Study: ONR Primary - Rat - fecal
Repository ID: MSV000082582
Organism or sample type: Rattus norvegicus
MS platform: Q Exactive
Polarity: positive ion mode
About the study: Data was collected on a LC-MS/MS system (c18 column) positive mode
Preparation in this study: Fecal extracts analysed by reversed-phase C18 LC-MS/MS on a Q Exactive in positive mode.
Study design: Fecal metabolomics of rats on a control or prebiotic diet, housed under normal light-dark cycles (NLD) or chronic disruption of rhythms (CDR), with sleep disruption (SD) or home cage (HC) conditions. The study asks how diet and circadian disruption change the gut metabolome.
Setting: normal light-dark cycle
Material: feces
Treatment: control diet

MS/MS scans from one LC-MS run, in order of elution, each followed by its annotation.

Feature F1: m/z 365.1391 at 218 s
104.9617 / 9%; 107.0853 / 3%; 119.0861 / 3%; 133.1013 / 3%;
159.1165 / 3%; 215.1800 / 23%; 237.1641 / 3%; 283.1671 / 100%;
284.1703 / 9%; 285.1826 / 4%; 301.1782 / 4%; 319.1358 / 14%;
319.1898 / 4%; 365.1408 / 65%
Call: Likely formula C17H26O5S ([M+Na]+, ion C17H26NaO5S+).
Peaks: 104.9617 H2NaO3S+ | 215.1800 C16H23+ | 283.1671 C17H24NaO2+ | 285.1826 C17H26NaO2+ | 365.1408 C17H26NaO5S+ (precursor)

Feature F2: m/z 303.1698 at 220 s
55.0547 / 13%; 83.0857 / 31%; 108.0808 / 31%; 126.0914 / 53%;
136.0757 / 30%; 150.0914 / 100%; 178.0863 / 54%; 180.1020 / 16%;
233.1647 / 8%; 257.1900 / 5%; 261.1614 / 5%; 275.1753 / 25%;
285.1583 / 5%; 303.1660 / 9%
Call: Ion formula C17H23N2O3+; adduct and structure open.
Peaks: 55.0547 C4H7+ | 83.0857 C6H11+ | 108.0808 C7H10N+ | 126.0914 C7H12NO+ | 136.0757 C8H10NO+ | 150.0914 C9H12NO+ | 178.0863 C10H12NO2+ | 180.1020 C10H14NO2+ | 233.1647 C14H21N2O+ | 275.1753 C16H23N2O2+

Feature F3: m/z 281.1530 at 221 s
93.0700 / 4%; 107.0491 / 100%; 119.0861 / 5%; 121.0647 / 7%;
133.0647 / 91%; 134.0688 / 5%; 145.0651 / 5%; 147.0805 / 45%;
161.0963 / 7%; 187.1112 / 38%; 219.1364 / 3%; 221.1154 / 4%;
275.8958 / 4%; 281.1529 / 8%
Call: Ion formula C19H21O2+; adduct and structure open.
Peaks: 93.0700 C7H9+ | 107.0491 C7H7O+ | 119.0861 C9H11+ | 121.0647 C8H9O+ | 133.0647 C9H9O+ | 145.0651 C10H9O+ | 147.0805 C10H11O+ | 161.0963 C11H13O+ | 187.1112 C13H15O+ | 281.1529 C19H21O2+ (precursor)

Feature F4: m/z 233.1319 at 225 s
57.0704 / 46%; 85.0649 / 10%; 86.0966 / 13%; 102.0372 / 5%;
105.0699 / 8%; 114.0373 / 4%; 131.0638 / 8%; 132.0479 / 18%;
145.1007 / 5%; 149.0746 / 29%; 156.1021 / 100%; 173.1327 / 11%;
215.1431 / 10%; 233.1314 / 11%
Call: Likely formula C10H20N2O2S ([M+H]+, ion C10H21N2O2S+). Class: Carboxylic acids and derivatives.
Structure candidates for C10H20N2O2S [M+H]+, most likely first: 15% CCC(C)C(=O)NCCC(=O)NCCS (in silico) | 85% something else
Peaks: 57.0704 C4H9+ | 85.0649 C5H9O+ | 86.0966 C5H12N+ | 102.0372 C4H8NS+ | 105.0699 C8H9+ | 114.0373 C5H8NS+ | 131.0638 C5H11N2S+ | 132.0479 C5H10NOS+ | 149.0746 C5H13N2OS+ | 156.1021 C8H14NO2+ | 233.1314 C10H21N2O2S+ (precursor)

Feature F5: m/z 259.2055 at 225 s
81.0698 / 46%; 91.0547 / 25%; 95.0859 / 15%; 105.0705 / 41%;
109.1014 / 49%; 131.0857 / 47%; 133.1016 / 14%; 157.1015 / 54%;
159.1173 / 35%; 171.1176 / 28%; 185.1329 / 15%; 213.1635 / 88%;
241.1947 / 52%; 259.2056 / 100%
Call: Ion formula C18H27O+; adduct and structure open.
Peaks: 81.0698 C6H9+ | 91.0547 C7H7+ | 95.0859 C7H11+ | 105.0705 C8H9+ | 109.1014 C8H13+ | 131.0857 C10H11+ | 133.1016 C10H13+ | 157.1015 C12H13+ | 159.1173 C12H15+ | 171.1176 C13H15+ | 185.1329 C14H17+ | 213.1635 C16H21+ | 241.1947 C18H25+ | 259.2056 C18H27O+ (precursor)

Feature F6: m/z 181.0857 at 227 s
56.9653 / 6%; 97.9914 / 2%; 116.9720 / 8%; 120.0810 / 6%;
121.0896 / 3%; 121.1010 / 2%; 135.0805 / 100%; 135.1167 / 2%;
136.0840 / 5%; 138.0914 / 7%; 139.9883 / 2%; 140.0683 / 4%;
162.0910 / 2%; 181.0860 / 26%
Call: Likely formula C10H12O3 ([M+H]+, ion C10H13O3+).
Peaks: 135.0805 C9H11O+ | 181.0860 C10H13O3+ (precursor)

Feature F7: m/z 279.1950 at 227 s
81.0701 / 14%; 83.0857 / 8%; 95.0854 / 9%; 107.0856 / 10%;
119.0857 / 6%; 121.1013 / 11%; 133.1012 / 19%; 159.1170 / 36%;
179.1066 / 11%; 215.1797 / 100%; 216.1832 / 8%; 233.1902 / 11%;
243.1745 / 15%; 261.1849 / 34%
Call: Likely formula C17H26O3 ([M+H]+, ion C17H27O3+).
Peaks: 81.0701 C6H9+ | 83.0857 C6H11+ | 95.0854 C7H11+ | 107.0856 C8H11+ | 119.0857 C9H11+ | 121.1013 C9H13+ | 133.1012 C10H13+ | 159.1170 C12H15+ | 179.1066 C11H15O2+ | 215.1797 C16H23+ | 233.1902 C16H25O+ | 243.1745 C17H23O+ | 261.1849 C17H25O2+

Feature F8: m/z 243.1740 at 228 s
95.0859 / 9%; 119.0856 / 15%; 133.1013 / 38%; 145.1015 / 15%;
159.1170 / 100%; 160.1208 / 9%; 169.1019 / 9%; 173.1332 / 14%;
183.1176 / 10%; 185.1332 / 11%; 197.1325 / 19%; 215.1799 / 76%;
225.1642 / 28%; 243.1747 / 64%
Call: Ion formula C17H23O+; adduct and structure open.
Peaks: 95.0859 C7H11+ | 119.0856 C9H11+ | 133.1013 C10H13+ | 145.1015 C11H13+ | 159.1170 C12H15+ | 169.1019 C13H13+ | 173.1332 C13H17+ | 183.1176 C14H15+ | 185.1332 C14H17+ | 197.1325 C15H17+ | 215.1799 C16H23+ | 225.1642 C17H21+ | 243.1747 C17H23O+ (precursor)

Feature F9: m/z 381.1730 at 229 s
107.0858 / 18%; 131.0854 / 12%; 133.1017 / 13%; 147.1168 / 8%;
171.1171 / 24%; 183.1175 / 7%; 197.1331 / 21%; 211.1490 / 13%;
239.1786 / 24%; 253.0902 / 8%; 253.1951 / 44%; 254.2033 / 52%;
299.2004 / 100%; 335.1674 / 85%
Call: Ion C20H29O5S+; neutral C20H28O5S, RDBE 7; structure open.
Peaks: 107.0858 C8H11+ | 131.0854 C10H11+ | 133.1017 C10H13+ | 147.1168 C11H15+ | 171.1171 C13H15+ | 183.1175 C14H15+ | 197.1331 C15H17+ | 211.1490 C16H19+ | 253.0902 C13H17O3S+ | 253.1951 C19H25+ | 254.2033 C19H26+• | 299.2004 C20H27O2+ | 335.1674 C19H27O3S+

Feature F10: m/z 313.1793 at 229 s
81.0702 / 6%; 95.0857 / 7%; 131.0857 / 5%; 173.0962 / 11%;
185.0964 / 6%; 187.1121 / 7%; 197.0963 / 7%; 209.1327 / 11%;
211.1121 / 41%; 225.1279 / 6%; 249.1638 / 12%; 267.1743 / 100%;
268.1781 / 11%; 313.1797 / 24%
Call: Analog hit: 7-hydroxy-1,4a-dimethyl-9-oxo-7-propan-2-yl-2,3,4,4b,5,6,10,10a-octahydrophenanthrene-1-carboxylic acid | CC(C)C1(O)C=C2C(=O)CC3C(C)(C(=O)O)CCCC3(C)C2CC1 | [M+H-H2O]+ | delta -4.0313 | -H4. Ion formula C20H25O3+. Treat the relationship as a lead only.
Peaks: 81.0702 C6H9+ | 95.0857 C7H11+ | 131.0857 C10H11+ | 185.0964 C13H13O+ | 197.0963 C14H13O+ | 209.1327 C16H17+ | 211.1121 C15H15O+ | 225.1279 C16H17O+ | 249.1638 C19H21+ | 267.1743 C19H23O+ | 313.1797 C20H25O3+ (precursor)

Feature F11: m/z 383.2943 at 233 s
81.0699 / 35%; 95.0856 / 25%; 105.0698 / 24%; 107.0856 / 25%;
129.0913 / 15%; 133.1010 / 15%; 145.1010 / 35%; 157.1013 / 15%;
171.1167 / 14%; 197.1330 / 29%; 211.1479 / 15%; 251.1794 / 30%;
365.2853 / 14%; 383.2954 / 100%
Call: Ion formula C26H39O2+; adduct and structure open. Class: Steroids and steroid derivatives.
Peaks: 81.0699 C6H9+ | 95.0856 C7H11+ | 105.0698 C8H9+ | 107.0856 C8H11+ | 129.0913 C7H13O2+ | 133.1010 C10H13+ | 145.1010 C11H13+ | 157.1013 C12H13+ | 171.1167 C13H15+ | 197.1330 C15H17+ | 211.1479 C16H19+ | 251.1794 C19H23+ | 365.2853 C26H37O+ | 383.2954 C26H39O2+ (precursor)

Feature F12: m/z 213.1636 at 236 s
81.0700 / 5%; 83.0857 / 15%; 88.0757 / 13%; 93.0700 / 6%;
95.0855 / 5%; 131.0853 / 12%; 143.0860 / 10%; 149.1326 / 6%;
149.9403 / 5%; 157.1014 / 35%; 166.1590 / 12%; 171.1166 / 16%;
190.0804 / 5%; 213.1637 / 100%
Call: Ion formula C16H21+; adduct and structure open.
Peaks: 81.0700 C6H9+ | 83.0857 C6H11+ | 93.0700 C7H9+ | 95.0855 C7H11+ | 131.0853 C10H11+ | 143.0860 C11H11+ | 149.1326 C11H17+ | 157.1014 C12H13+ | 171.1166 C13H15+ | 213.1637 C16H21+ (precursor)

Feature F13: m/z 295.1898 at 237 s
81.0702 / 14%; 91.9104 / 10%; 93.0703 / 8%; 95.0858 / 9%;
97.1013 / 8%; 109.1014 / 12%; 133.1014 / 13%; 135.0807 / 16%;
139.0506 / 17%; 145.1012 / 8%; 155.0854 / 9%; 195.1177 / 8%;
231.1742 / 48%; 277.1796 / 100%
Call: Likely formula C17H26O4 ([M+H]+, ion C17H27O4+).
Peaks: 81.0702 C6H9+ | 93.0703 C7H9+ | 95.0858 C7H11+ | 97.1013 C7H13+ | 109.1014 C8H13+ | 133.1014 C10H13+ | 135.0807 C9H11O+ | 145.1012 C11H13+ | 155.0854 C12H11+ | 195.1177 C15H15+ | 231.1742 C16H23O+ | 277.1796 C17H25O3+

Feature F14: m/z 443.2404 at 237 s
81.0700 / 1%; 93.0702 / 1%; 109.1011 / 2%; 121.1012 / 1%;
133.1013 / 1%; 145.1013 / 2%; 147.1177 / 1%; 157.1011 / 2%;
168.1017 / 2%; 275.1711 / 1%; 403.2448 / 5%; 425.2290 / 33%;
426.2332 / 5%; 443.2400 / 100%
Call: Likely formula C24H36O6 ([M+Na]+, ion C24H36NaO6+).
Peaks: 109.1011 C8H13+ | 121.1012 C9H13+ | 133.1013 C10H13+ | 145.1013 C11H13+ | 147.1177 C11H15+ | 157.1011 C12H13+ | 425.2290 C24H34NaO5+ | 443.2400 C24H36NaO6+ (precursor)

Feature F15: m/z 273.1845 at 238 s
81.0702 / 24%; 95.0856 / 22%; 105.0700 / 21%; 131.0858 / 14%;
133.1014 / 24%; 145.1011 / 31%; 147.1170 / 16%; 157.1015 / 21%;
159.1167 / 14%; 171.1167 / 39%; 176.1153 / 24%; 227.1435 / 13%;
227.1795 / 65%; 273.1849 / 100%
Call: Ion formula C18H25O2+; adduct and structure open.
Structure candidates for C18H24O2 [M+H]+, most likely first: 8% C=C1CCC2C(=CCCC)C(=O)OC2C2C(=C)CCC12 | 7% C=C1CCCC2(C)CC3OC(=O)C4(CC45CC5)C3CC12 | 4% C=C1CC23CC1CCC2C12CCCC(C)(C(=O)O1)C2C3 (in silico) | 81% something else
Peaks: 81.0702 C6H9+ | 95.0856 C7H11+ | 105.0700 C8H9+ | 131.0858 C10H11+ | 133.1014 C10H13+ | 145.1011 C11H13+ | 147.1170 C11H15+ | 157.1015 C12H13+ | 159.1167 C12H15+ | 171.1167 C13H15+ | 227.1435 C16H19O+ | 227.1795 C17H23+ | 273.1849 C18H25O2+ (precursor)

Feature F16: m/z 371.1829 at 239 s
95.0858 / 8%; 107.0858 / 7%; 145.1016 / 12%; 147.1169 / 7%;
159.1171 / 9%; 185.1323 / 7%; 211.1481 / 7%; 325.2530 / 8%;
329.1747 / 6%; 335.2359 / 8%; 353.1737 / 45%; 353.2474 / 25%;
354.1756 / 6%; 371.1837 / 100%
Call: Likely formula C20H28O5 ([M+Na]+, ion C20H28NaO5+).
Peaks: 95.0858 C7H11+ | 107.0858 C8H11+ | 145.1016 C11H13+ | 147.1169 C11H15+ | 159.1171 C12H15+ | 185.1323 C14H17+ | 211.1481 C16H19+ | 329.1747 C20H25O4+ | 353.1737 C20H26NaO4+ | 371.1837 C20H28NaO5+ (precursor)

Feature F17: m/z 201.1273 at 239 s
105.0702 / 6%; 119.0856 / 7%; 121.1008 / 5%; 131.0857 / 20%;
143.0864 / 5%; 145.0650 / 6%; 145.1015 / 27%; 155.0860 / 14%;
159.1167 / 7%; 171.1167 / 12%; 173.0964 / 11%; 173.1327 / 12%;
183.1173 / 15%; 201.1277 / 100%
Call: Ion formula C14H17O+; adduct and structure open.
Peaks: 105.0702 C8H9+ | 119.0856 C9H11+ | 121.1008 C9H13+ | 131.0857 C10H11+ | 143.0864 C11H11+ | 145.0650 C10H9O+ | 145.1015 C11H13+ | 155.0860 C12H11+ | 159.1167 C12H15+ | 171.1167 C13H15+ | 173.0964 C12H13O+ | 173.1327 C13H17+ | 183.1173 C14H15+ | 201.1277 C14H17O+ (precursor)

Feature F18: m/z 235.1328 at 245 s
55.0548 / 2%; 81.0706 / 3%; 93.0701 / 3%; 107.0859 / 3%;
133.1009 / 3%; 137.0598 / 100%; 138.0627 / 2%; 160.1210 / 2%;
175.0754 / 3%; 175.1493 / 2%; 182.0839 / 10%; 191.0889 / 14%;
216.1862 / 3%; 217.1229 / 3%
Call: Ion formula C14H19O3+; adduct and structure open.
Peaks: 137.0598 C8H9O2+

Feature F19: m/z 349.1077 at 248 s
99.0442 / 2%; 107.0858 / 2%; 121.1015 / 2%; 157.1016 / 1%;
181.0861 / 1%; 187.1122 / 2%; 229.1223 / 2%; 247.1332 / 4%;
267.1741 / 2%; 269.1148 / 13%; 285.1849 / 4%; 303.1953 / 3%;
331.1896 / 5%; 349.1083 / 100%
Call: Likely formula C16H22O5S ([M+Na]+, ion C16H22NaO5S+).
Peaks: 99.0442 C5H7O2+ | 107.0858 C8H11+ | 121.1015 C9H13+ | 157.1016 C12H13+ | 181.0861 C10H13O3+ | 187.1122 C13H15O+ | 229.1223 C15H17O2+ | 247.1332 C15H19O3+ | 269.1148 C15H18NaO3+ | 349.1083 C16H22NaO5S+ (precursor)

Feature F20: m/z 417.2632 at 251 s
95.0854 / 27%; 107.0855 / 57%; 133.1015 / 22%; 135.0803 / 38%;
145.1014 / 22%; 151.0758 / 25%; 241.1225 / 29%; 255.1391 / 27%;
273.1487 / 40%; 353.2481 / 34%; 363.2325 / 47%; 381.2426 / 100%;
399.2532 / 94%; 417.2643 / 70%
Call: Ion formula C25H37O5+; adduct and structure open. Class: Prenol lipids.
Peaks: 95.0854 C7H11+ | 107.0855 C8H11+ | 133.1015 C10H13+ | 135.0803 C9H11O+ | 145.1014 C11H13+ | 151.0758 C9H11O2+ | 241.1225 C16H17O2+ | 255.1391 C17H19O2+ | 273.1487 C17H21O3+ | 353.2481 C24H33O2+ | 363.2325 C25H31O2+ | 381.2426 C25H33O3+ | 399.2532 C25H35O4+ | 417.2643 C25H37O5+ (precursor)

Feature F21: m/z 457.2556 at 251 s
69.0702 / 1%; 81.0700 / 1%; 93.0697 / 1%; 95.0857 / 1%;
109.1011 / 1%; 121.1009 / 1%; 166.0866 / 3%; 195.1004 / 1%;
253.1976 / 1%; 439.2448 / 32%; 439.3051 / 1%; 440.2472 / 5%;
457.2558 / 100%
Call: Likely formula C25H38O6 ([M+Na]+, ion C25H38NaO6+). Class: Prenol lipids.
Peaks: 81.0700 C6H9+ | 439.2448 C25H36NaO5+ | 457.2558 C25H38NaO6+ (precursor)

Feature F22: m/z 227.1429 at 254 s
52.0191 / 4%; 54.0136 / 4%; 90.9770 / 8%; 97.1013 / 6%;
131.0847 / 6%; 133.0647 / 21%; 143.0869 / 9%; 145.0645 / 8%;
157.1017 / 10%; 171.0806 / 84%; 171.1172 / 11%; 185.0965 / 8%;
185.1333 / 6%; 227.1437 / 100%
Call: Ion formula C16H19O+; adduct and structure open.
Peaks: 97.1013 C7H13+ | 131.0847 C10H11+ | 133.0647 C9H9O+ | 145.0645 C10H9O+ | 157.1017 C12H13+ | 171.0806 C12H11O+ | 171.1172 C13H15+ | 185.0965 C13H13O+ | 185.1333 C14H17+ | 227.1437 C16H19O+ (precursor)

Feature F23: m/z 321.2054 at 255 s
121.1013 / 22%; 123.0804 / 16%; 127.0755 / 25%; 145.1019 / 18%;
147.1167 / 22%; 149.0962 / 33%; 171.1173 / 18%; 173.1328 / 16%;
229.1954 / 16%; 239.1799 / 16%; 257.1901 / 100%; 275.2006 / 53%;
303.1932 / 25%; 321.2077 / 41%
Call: Ion formula C19H29O4+; adduct and structure open.
Peaks: 121.1013 C9H13+ | 123.0804 C8H11O+ | 127.0755 C7H11O2+ | 145.1019 C11H13+ | 147.1167 C11H15+ | 149.0962 C10H13O+ | 171.1173 C13H15+ | 173.1328 C13H17+ | 229.1954 C17H25+ | 239.1799 C18H23+ | 257.1901 C18H25O+ | 275.2006 C18H27O2+ | 321.2077 C19H29O4+ (precursor)

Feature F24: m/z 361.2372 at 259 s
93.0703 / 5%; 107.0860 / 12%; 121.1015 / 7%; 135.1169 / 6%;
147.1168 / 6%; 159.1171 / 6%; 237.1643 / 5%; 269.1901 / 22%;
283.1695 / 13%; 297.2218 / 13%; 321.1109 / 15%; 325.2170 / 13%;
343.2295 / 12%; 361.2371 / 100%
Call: Ion formula C22H33O4+; adduct and structure open.
Structure candidates for C22H32O4 [M+H]+, most likely first: 12% CC(C(=O)O)C1CCC2C3CCC4CC5CCC4(C)C3(O5)C(=O)CC12C | 7% CC1C(=O)OC2C(O)C3C4CCC5CC6OC6CC5(C)C4CCC3(C)C12 | 7% CC1C(=O)OC2CC3C4CC(=O)C5CC(O)CCC5(C)C4CCC3(C)C21 (in silico) | 5% CC(C(=O)O)C1CCC2C3CCC4CC(=O)CCC4(C)C3C(=O)CC12C | 69% something else
Peaks: 93.0703 C7H9+ | 107.0860 C8H11+ | 121.1015 C9H13+ | 135.1169 C10H15+ | 147.1168 C11H15+ | 159.1171 C12H15+ | 269.1901 C19H25O+ | 283.1695 C19H23O2+ | 297.2218 C21H29O+ | 325.2170 C22H29O2+ | 361.2371 C22H33O4+ (precursor)

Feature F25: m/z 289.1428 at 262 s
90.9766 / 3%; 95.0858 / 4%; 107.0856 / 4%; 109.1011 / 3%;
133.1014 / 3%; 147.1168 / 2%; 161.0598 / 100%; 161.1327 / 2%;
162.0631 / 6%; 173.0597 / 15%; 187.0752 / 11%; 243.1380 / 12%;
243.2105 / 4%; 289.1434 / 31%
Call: Ion formula C17H21O4+; adduct and structure open. Class: Prenol lipids.
Peaks: 161.0598 C10H9O2+ | 173.0597 C11H9O2+ | 187.0752 C12H11O2+ | 243.1380 C16H19O2+ | 289.1434 C17H21O4+ (precursor)

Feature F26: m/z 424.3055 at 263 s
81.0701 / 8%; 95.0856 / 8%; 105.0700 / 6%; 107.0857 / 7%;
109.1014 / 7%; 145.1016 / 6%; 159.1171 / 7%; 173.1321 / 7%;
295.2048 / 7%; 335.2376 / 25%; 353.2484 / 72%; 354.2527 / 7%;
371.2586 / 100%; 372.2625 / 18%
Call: Tentative: 3-Dehydrocholic acid (C24H38O5, [M+NH4]+), CC(CCC(=O)O)C1CCC2C3C(O)CC4CC(=O)CCC4(C)C3CC(O)C12C, or a close isomer. (Lipids and lipid-like molecules > Steroids and steroid derivatives).
Peaks: 81.0701 C6H9+ | 95.0856 C7H11+ | 105.0700 C8H9+ | 107.0857 C8H11+ | 145.1016 C11H13+ | 159.1171 C12H15+ | 173.1321 C13H17+ | 335.2376 C24H31O+ | 353.2484 C24H33O2+ | 371.2586 C24H35O3+

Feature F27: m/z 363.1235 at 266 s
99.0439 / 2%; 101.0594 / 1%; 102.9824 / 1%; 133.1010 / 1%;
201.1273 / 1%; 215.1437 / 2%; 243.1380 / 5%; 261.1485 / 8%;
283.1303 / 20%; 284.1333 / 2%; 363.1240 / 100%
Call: Likely formula C17H24O5S ([M+Na]+, ion C17H24NaO5S+). This ion alone may not settle the call.
Peaks: 99.0439 C5H7O2+ | 101.0594 C5H9O2+ | 102.9824 CH4NaO2S+ | 133.1010 C10H13+ | 201.1273 C14H17O+ | 215.1437 C15H19O+ | 243.1380 C16H19O2+ | 261.1485 C16H21O3+ | 283.1303 C16H20NaO3+ | 363.1240 C17H24NaO5S+ (precursor)

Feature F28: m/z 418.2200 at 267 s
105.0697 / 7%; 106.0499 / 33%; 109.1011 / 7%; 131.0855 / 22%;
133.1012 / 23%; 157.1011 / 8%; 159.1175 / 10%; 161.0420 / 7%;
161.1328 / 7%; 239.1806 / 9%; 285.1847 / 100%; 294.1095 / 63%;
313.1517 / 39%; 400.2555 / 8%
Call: Ion formula C23H32NO6+; adduct and structure open. Class: Prenol lipids.
Peaks: 105.0697 C8H9+ | 106.0499 C3H8NO3+ | 109.1011 C8H13+ | 131.0855 C10H11+ | 133.1012 C10H13+ | 157.1011 C12H13+ | 159.1175 C12H15+ | 161.1328 C12H17+ | 239.1806 C18H23+ | 285.1847 C19H25O2+ | 294.1095 C15H18O6+• | 313.1517 C15H23NO6+•

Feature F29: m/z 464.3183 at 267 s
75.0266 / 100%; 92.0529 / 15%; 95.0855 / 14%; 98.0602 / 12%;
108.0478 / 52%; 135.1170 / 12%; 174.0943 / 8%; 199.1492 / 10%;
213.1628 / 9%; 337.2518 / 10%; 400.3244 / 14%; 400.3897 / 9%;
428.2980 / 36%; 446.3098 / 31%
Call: Ion formula C27H46NO3S+; adduct and structure open. Class: Steroids and steroid derivatives.
Structure candidates, most likely first: 7% CSCCNC(=O)CCC(C)C1CCC2C3C(O)C(O)C4CC(O)CCC4(C)C3CCC12C as [M+H-H2O]+ | 6% CSCCNC(=O)CCC(C)C1CCC2C3C(O)CC4CC(=O)CCC4(C)C3CCC12C as [M+H]+ (in silico) | 4% CSCCNC(=O)CCC(C)C1CCC2C3CCC4CC(=O)CCC4(C)C3CC(O)C12C as [M+H]+ (in silico) | 83% something else
Peaks: 75.0266 C3H7S+ | 92.0529 C3H10NS+ | 95.0855 C7H11+ | 98.0602 C5H8NO+ | 108.0478 C3H10NOS+ | 135.1170 C10H15+ | 174.0943 C8H16NOS+ | 199.1492 C15H19+ | 337.2518 C24H33O+ | 428.2980 C27H42NOS+ | 446.3098 C27H44NO2S+

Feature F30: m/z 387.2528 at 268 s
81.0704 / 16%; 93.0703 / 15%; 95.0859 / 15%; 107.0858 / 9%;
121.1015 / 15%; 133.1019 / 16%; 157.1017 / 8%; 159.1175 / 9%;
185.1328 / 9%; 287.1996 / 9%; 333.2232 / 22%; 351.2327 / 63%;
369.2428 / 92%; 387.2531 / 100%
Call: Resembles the [M+H-H2O]+ spectrum of cholic acid (CC(CCC(=O)O)C1CCC2C3C(O)CC4CC(O)CCC4(C)C3CC(O)C12C, m/z 391.2843); the precursor differs by -H4. That gives C24H35O4+. The link is tentative.
Peaks: 81.0704 C6H9+ | 93.0703 C7H9+ | 95.0859 C7H11+ | 107.0858 C8H11+ | 121.1015 C9H13+ | 133.1019 C10H13+ | 157.1017 C12H13+ | 159.1175 C12H15+ | 185.1328 C14H17+ | 351.2327 C24H31O2+ | 369.2428 C24H33O3+ | 387.2531 C24H35O4+ (precursor)

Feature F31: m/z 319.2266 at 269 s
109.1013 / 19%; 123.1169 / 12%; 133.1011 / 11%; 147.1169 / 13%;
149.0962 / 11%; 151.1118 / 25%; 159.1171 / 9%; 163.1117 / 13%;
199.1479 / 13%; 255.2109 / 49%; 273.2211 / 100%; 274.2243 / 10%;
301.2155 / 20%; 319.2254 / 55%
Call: Ion formula C20H31O3+; adduct and structure open. Class: Prenol lipids.
Peaks: 109.1013 C8H13+ | 123.1169 C9H15+ | 133.1011 C10H13+ | 147.1169 C11H15+ | 149.0962 C10H13O+ | 151.1118 C10H15O+ | 159.1171 C12H15+ | 163.1117 C11H15O+ | 199.1479 C15H19+ | 255.2109 C19H27+ | 273.2211 C19H29O+ | 301.2155 C20H29O2+ | 319.2254 C20H31O3+ (precursor)

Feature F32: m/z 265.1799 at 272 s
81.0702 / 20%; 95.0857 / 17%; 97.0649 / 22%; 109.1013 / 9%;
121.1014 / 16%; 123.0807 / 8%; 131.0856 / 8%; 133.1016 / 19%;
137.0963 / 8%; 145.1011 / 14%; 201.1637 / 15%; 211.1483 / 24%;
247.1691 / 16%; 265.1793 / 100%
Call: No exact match. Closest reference: FA 18:2;O3 ([M+H-2H2O]+ 293.2111), shifted by -28.0313 (-C2H4). Ion formula C16H25O3+. Treat the relationship as a lead only.
Peaks: 81.0702 C6H9+ | 95.0857 C7H11+ | 97.0649 C6H9O+ | 109.1013 C8H13+ | 121.1014 C9H13+ | 123.0807 C8H11O+ | 131.0856 C10H11+ | 133.1016 C10H13+ | 137.0963 C9H13O+ | 145.1011 C11H13+ | 201.1637 C15H21+ | 211.1483 C16H19+ | 247.1691 C16H23O2+ | 265.1793 C16H25O3+ (precursor)

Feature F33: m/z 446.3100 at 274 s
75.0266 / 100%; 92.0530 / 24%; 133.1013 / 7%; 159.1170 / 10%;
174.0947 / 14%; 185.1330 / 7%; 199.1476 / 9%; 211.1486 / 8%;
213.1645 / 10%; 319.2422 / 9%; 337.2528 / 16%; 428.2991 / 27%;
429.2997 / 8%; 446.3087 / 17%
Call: Best ion formula, uncertain: C27H44NO2S+.
Peaks: 75.0266 C3H7S+ | 92.0530 C3H10NS+ | 133.1013 C10H13+ | 159.1170 C12H15+ | 174.0947 C8H16NOS+ | 185.1330 C14H17+ | 199.1476 C15H19+ | 211.1486 C16H19+ | 213.1645 C16H21+ | 319.2422 C24H31+ | 337.2528 C24H33O+ | 428.2991 C27H42NOS+ | 446.3087 C27H44NO2S+ (precursor)
